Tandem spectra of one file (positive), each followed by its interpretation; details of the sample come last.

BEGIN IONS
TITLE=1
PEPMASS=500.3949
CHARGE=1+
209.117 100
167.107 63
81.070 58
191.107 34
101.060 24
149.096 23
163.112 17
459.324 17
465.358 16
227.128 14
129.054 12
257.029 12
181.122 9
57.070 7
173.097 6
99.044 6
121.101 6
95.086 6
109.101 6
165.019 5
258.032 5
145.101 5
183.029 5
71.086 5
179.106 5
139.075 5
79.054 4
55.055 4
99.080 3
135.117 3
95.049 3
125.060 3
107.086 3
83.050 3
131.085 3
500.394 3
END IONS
The ion is C28H54NO6+. Eluted at 8.7 min.
Assigned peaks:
  57.070 C4H9+
  71.086 C5H11+
  79.054 C6H7+
  81.070 C6H9+
  95.086 C7H11+
  99.044 C5H7O2+
  101.060 C5H9O2+
  109.101 C8H13+
  121.101 C9H13+
  129.054 C6H9O3+
  139.075 C8H11O2+
  145.101 C11H13+
  149.096 C10H13O+
  163.112 C11H15O+
  165.019 C8H5O4+
  167.107 C10H15O2+
  173.097 C12H13O+
  179.106 C11H15O2+
  181.122 C11H17O2+
  183.029 C8H7O5+
  191.107 C12H15O2+
  209.117 C12H17O3+
  227.128 C12H19O4+
  465.358 C28H49O5+ (H2O + NH3 lost)
  500.394 C28H54NO6+ (precursor)

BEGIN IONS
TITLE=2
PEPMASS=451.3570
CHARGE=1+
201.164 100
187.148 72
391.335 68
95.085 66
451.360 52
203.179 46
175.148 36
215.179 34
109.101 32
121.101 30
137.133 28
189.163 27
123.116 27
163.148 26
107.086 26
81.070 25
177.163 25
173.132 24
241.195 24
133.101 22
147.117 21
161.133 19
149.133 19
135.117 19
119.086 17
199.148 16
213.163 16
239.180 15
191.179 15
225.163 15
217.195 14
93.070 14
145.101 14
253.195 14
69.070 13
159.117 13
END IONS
Neutral formula C31H48O3 ([M+H-H2O]+); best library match methyl betulonate, SMILES C=C(C)C1CCC2(C(=O)OC)CCC3(C)C(CCC4C5(C)CCC(=O)C(C)(C)C5CCC43C)C12. Eluted at 8.7 min.
Assigned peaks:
  69.070 C5H9+
  81.070 C6H9+
  93.070 C7H9+
  95.085 C7H11+
  107.086 C8H11+
  109.101 C8H13+
  119.086 C9H11+
  121.101 C9H13+
  123.116 C9H15+
  133.101 C10H13+
  135.117 C10H15+
  137.133 C10H17+
  145.101 C11H13+
  147.117 C11H15+
  149.133 C11H17+
  159.117 C12H15+
  161.133 C12H17+
  163.148 C12H19+
  173.132 C13H17+
  175.148 C13H19+
  177.163 C13H21+
  187.148 C14H19+
  189.163 C14H21+
  191.179 C14H23+
  199.148 C15H19+
  201.164 C15H21+
  203.179 C15H23+
  213.163 C16H21+
  215.179 C16H23+
  217.195 C16H25+
  239.180 C18H23+
  241.195 C18H25+
  253.195 C19H25+ (C12H22O2 lost)
  391.335 C29H43+ (C2H4O2 lost)
  451.360 C31H47O2+ (precursor)

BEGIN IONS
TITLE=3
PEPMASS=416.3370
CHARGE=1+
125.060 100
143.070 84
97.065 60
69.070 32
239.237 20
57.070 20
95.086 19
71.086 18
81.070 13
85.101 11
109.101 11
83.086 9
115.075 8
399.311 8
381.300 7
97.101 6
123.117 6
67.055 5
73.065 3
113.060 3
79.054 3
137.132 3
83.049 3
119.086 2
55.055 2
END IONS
The ion is C23H46NO5+. Likely class: Fatty Acyls. Eluted at 8.4 min.
Assigned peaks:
  57.070 C4H9+
  67.055 C5H7+
  69.070 C5H9+
  71.086 C5H11+
  81.070 C6H9+
  83.086 C6H11+
  85.101 C6H13+
  95.086 C7H11+
  97.065 C6H9O+
  97.101 C7H13+
  109.101 C8H13+
  115.075 C6H11O2+
  123.117 C9H15+
  125.060 C7H9O2+
  143.070 C7H11O3+
  239.237 C16H31O+ (C7H15NO4 lost)
  381.300 C23H41O4+ (H2O + NH3 lost)
  399.311 C23H43O5+ (NH3 lost)

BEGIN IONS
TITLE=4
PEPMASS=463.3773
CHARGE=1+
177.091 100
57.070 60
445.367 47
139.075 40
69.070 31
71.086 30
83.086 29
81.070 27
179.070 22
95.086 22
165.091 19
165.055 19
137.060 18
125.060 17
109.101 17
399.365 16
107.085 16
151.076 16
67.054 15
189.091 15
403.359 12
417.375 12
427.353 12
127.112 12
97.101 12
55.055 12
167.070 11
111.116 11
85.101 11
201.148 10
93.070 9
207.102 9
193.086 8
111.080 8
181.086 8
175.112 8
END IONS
The ion is C29H51O4+. Eluted at 8.5 min.
Assigned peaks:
  55.055 C4H7+
  57.070 C4H9+
  67.054 C5H7+
  69.070 C5H9+
  71.086 C5H11+
  81.070 C6H9+
  83.086 C6H11+
  85.101 C6H13+
  93.070 C7H9+
  95.086 C7H11+
  97.101 C7H13+
  107.085 C8H11+
  109.101 C8H13+
  111.080 C7H11O+
  111.116 C8H15+
  125.060 C7H9O2+
  127.112 C8H15O+
  137.060 C8H9O2+
  139.075 C8H11O2+
  151.076 C9H11O2+
  165.055 C9H9O3+
  165.091 C10H13O2+
  167.070 C9H11O3+
  175.112 C12H15O+
  177.091 C11H13O2+
  179.070 C10H11O3+
  181.086 C10H13O3+
  189.091 C12H13O2+
  193.086 C11H13O3+
  201.148 C11H21O3+
  207.102 C12H15O3+
  445.367 C29H49O3+ (H2O lost)

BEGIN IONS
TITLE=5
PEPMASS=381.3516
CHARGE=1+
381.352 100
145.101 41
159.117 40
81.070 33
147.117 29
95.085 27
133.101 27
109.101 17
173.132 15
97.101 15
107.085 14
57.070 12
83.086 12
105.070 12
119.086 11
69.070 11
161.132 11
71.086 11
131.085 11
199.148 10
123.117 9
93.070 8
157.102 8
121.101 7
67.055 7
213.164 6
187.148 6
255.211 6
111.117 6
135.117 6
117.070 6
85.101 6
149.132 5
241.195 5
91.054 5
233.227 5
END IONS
The ion is C28H45+. Likely class: Steroids and steroid derivatives. Eluted at 8.9 min.
Assigned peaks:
  57.070 C4H9+
  67.055 C5H7+
  69.070 C5H9+
  71.086 C5H11+
  81.070 C6H9+
  83.086 C6H11+
  85.101 C6H13+
  91.054 C7H7+
  93.070 C7H9+
  95.085 C7H11+
  97.101 C7H13+
  105.070 C8H9+
  107.085 C8H11+
  109.101 C8H13+
  111.117 C8H15+
  117.070 C9H9+
  119.086 C9H11+
  121.101 C9H13+
  123.117 C9H15+
  131.085 C10H11+
  133.101 C10H13+
  135.117 C10H15+
  145.101 C11H13+
  147.117 C11H15+
  149.132 C11H17+
  157.102 C12H13+
  159.117 C12H15+
  161.132 C12H17+
  173.132 C13H17+
  187.148 C14H19+ (C14H26 lost)
  199.148 C15H19+ (C13H26 lost)
  213.164 C16H21+ (C12H24 lost)
  233.227 C17H29+ (C11H16 lost)
  241.195 C18H25+ (C10H20 lost)
  255.211 C19H27+ (C9H18 lost)
  381.352 C28H45+ (precursor)

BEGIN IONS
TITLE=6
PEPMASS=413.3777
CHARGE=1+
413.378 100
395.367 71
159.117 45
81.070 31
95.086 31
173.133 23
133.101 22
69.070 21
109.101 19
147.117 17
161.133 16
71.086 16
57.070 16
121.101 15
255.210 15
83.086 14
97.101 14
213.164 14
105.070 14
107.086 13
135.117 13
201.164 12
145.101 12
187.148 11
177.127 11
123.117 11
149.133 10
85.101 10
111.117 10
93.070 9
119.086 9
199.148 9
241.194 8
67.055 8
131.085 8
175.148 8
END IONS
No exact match. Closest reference: 7alpha-Hydroxycholesterol, CC(C)CCCC(C)C1CCC2C3C(O)C=C4CC(O)CCC4(C)C3CCC12C ([M+H-H2O]+ 385.3465), shifted by +28.0313 (+C2H4). 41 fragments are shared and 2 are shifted. That gives C29H49O+. Eluted at 8.6 min.
Assigned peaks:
  57.070 C4H9+
  67.055 C5H7+
  69.070 C5H9+
  71.086 C5H11+
  81.070 C6H9+
  83.086 C6H11+
  85.101 C6H13+
  93.070 C7H9+
  95.086 C7H11+
  97.101 C7H13+
  105.070 C8H9+
  107.086 C8H11+
  109.101 C8H13+
  111.117 C8H15+
  119.086 C9H11+
  121.101 C9H13+
  123.117 C9H15+
  131.085 C10H11+
  133.101 C10H13+
  135.117 C10H15+
  145.101 C11H13+
  147.117 C11H15+
  149.133 C11H17+
  159.117 C12H15+
  161.133 C12H17+
  173.133 C13H17+
  175.148 C13H19+
  177.127 C12H17O+
  187.148 C14H19+
  199.148 C15H19+
  201.164 C15H21+
  213.164 C16H21+
  241.194 C18H25+ (C11H24O lost)
  255.210 C19H27+ (C10H22O lost)
  395.367 C29H47+ (H2O lost)
  413.378 C29H49O+ (precursor)

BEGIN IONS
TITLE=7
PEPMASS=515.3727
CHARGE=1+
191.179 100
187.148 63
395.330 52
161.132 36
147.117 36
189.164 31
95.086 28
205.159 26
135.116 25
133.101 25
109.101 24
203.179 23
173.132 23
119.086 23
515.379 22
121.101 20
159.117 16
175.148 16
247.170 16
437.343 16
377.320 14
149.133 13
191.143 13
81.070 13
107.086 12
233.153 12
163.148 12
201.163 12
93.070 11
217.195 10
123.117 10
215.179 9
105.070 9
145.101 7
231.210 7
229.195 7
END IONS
The ion is C32H51O5+. Eluted at 8.6 min.
Assigned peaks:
  81.070 C6H9+
  93.070 C7H9+
  95.086 C7H11+
  105.070 C8H9+
  107.086 C8H11+
  109.101 C8H13+
  119.086 C9H11+
  121.101 C9H13+
  123.117 C9H15+
  133.101 C10H13+
  135.116 C10H15+
  145.101 C11H13+
  147.117 C11H15+
  149.133 C11H17+
  159.117 C12H15+
  161.132 C12H17+
  163.148 C12H19+
  173.132 C13H17+
  175.148 C13H19+
  187.148 C14H19+
  189.164 C14H21+
  191.143 C13H19O+
  191.179 C14H23+
  201.163 C15H21+
  203.179 C15H23+
  205.159 C14H21O+
  215.179 C16H23+
  217.195 C16H25+
  229.195 C17H25+
  231.210 C17H27+
  233.153 C15H21O2+
  247.170 C16H23O2+
  377.320 C28H41+ (C4H10O5 lost)
  395.330 C28H43O+ (C4H8O4 lost)
  437.343 C30H45O2+ (C2H6O3 lost)
  515.379 C32H51O5+ (precursor)

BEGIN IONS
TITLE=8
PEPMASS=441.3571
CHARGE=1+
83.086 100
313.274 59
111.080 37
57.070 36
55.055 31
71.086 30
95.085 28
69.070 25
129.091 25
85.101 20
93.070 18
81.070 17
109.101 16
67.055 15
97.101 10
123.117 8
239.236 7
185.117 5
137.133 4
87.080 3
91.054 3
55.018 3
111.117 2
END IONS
Ion formula probably C26H49O5+. Another ion of the same compound would help confirm this. Eluted at 8.4 min.
Assigned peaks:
  55.055 C4H7+
  57.070 C4H9+
  67.055 C5H7+
  69.070 C5H9+
  71.086 C5H11+
  81.070 C6H9+
  83.086 C6H11+
  85.101 C6H13+
  93.070 C7H9+
  95.085 C7H11+
  97.101 C7H13+
  109.101 C8H13+
  111.080 C7H11O+
  123.117 C9H15+
  129.091 C7H13O2+
  137.133 C10H17+
  185.117 C10H17O3+
  239.236 C16H31O+
  313.274 C19H37O3+ (C7H12O2 lost)

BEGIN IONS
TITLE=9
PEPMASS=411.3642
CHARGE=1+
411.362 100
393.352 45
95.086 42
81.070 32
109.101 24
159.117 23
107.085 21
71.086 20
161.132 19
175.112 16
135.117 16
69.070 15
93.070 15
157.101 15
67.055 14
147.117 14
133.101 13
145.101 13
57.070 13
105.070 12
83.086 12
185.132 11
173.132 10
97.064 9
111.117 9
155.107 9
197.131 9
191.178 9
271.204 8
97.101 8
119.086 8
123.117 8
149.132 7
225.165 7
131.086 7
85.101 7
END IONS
The ion is C29H47O+. Likely class: Steroids and steroid derivatives. Eluted at 8.7 min.
Assigned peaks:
  57.070 C4H9+
  67.055 C5H7+
  69.070 C5H9+
  71.086 C5H11+
  81.070 C6H9+
  83.086 C6H11+
  85.101 C6H13+
  93.070 C7H9+
  95.086 C7H11+
  97.064 C6H9O+
  97.101 C7H13+
  105.070 C8H9+
  107.085 C8H11+
  109.101 C8H13+
  111.117 C8H15+
  119.086 C9H11+
  123.117 C9H15+
  131.086 C10H11+
  133.101 C10H13+
  135.117 C10H15+
  145.101 C11H13+
  147.117 C11H15+
  149.132 C11H17+
  157.101 C12H13+
  159.117 C12H15+
  161.132 C12H17+
  173.132 C13H17+
  175.112 C12H15O+
  185.132 C14H17+
  393.352 C29H45+ (H2O lost)
  411.362 C29H47O+ (precursor)

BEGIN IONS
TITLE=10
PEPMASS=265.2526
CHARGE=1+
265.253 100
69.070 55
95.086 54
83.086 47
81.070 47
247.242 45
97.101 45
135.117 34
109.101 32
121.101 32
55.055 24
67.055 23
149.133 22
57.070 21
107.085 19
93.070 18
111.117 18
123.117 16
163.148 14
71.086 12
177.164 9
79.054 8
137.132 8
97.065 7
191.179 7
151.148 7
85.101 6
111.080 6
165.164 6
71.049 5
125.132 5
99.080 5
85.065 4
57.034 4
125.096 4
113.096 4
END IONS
The ion is C18H33O+. Likely class: Fatty Acyls. Eluted at 8.4 min.
Assigned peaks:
  55.055 C4H7+
  57.034 C3H5O+
  57.070 C4H9+
  67.055 C5H7+ (C13H26O lost)
  69.070 C5H9+ (C13H24O lost)
  71.049 C4H7O+ (C14H26 lost)
  71.086 C5H11+ (C13H22O lost)
  79.054 C6H7+ (C12H26O lost)
  81.070 C6H9+ (C12H24O lost)
  83.086 C6H11+ (C12H22O lost)
  85.065 C5H9O+ (C13H24 lost)
  85.101 C6H13+ (C12H20O lost)
  93.070 C7H9+ (C11H24O lost)
  95.086 C7H11+ (C11H22O lost)
  97.065 C6H9O+ (C12H24 lost)
  97.101 C7H13+ (C11H20O lost)
  99.080 C6H11O+ (C12H22 lost)
  107.085 C8H11+ (C10H22O lost)
  109.101 C8H13+ (C10H20O lost)
  111.080 C7H11O+ (C11H22 lost)
  111.117 C8H15+ (C10H18O lost)
  113.096 C7H13O+ (C11H20 lost)
  121.101 C9H13+ (C9H20O lost)
  123.117 C9H15+ (C9H18O lost)
  125.096 C8H13O+ (C10H20 lost)
  125.132 C9H17+ (C9H16O lost)
  135.117 C10H15+ (C8H18O lost)
  137.132 C10H17+ (C8H16O lost)
  149.133 C11H17+ (C7H16O lost)
  151.148 C11H19+ (C7H14O lost)
  163.148 C12H19+ (C6H14O lost)
  165.164 C12H21+ (C6H12O lost)
  177.164 C13H21+ (C5H12O lost)
  191.179 C14H23+ (C4H10O lost)
  247.242 C18H31+ (H2O lost)
  265.253 C18H33O+ (precursor)

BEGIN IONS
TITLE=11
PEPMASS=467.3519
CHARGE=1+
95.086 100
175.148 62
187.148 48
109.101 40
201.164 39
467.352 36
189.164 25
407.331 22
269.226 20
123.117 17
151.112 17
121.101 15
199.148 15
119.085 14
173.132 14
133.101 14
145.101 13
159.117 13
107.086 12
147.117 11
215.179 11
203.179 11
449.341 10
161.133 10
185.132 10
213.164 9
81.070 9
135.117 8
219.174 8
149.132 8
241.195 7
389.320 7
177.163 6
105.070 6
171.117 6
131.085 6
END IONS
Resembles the [M+H-H2O]+ spectrum of methyl betulonate (C=C(C)C1CCC2(C(=O)OC)CCC3(C)C(CCC4C5(C)CCC(=O)C(C)(C)C5CCC43C)C12, m/z 451.3571); the precursor differs by +O. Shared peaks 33, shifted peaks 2. Ion formula C31H47O3+. Likely change: an extra oxygen (hydroxylated or oxidized form). The scaffold is a hypothesis. Eluted at 8.6 min.
Assigned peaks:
  81.070 C6H9+
  95.086 C7H11+
  105.070 C8H9+
  107.086 C8H11+
  109.101 C8H13+
  119.085 C9H11+
  121.101 C9H13+
  123.117 C9H15+
  131.085 C10H11+
  133.101 C10H13+
  135.117 C10H15+
  145.101 C11H13+
  147.117 C11H15+
  149.132 C11H17+
  151.112 C10H15O+
  159.117 C12H15+
  161.133 C12H17+
  171.117 C13H15+
  173.132 C13H17+
  175.148 C13H19+
  177.163 C13H21+
  185.132 C14H17+
  187.148 C14H19+
  189.164 C14H21+
  199.148 C15H19+
  201.164 C15H21+
  203.179 C15H23+
  213.164 C16H21+
  215.179 C16H23+
  219.174 C15H23O+
  241.195 C18H25+
  407.331 C29H43O+ (C2H4O2 lost)
  467.352 C31H47O3+ (precursor)

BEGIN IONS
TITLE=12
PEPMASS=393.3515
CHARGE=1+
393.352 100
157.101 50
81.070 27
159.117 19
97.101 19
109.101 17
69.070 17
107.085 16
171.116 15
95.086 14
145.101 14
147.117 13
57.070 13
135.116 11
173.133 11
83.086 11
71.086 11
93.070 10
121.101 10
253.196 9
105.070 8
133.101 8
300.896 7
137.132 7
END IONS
The ion is C29H45+. Another ion of the same compound would help confirm this. Eluted at 8.7 min.
Assigned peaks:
  57.070 C4H9+
  69.070 C5H9+
  71.086 C5H11+
  81.070 C6H9+
  83.086 C6H11+
  93.070 C7H9+
  95.086 C7H11+
  97.101 C7H13+
  105.070 C8H9+
  107.085 C8H11+
  109.101 C8H13+
  121.101 C9H13+
  133.101 C10H13+
  135.116 C10H15+
  137.132 C10H17+
  145.101 C11H13+
  147.117 C11H15+
  157.101 C12H13+
  159.117 C12H15+
  171.116 C13H15+
  173.133 C13H17+
  393.352 C29H45+ (precursor)

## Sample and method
Source given for the study: environmental samples
MS platform: Q Exactive
Sample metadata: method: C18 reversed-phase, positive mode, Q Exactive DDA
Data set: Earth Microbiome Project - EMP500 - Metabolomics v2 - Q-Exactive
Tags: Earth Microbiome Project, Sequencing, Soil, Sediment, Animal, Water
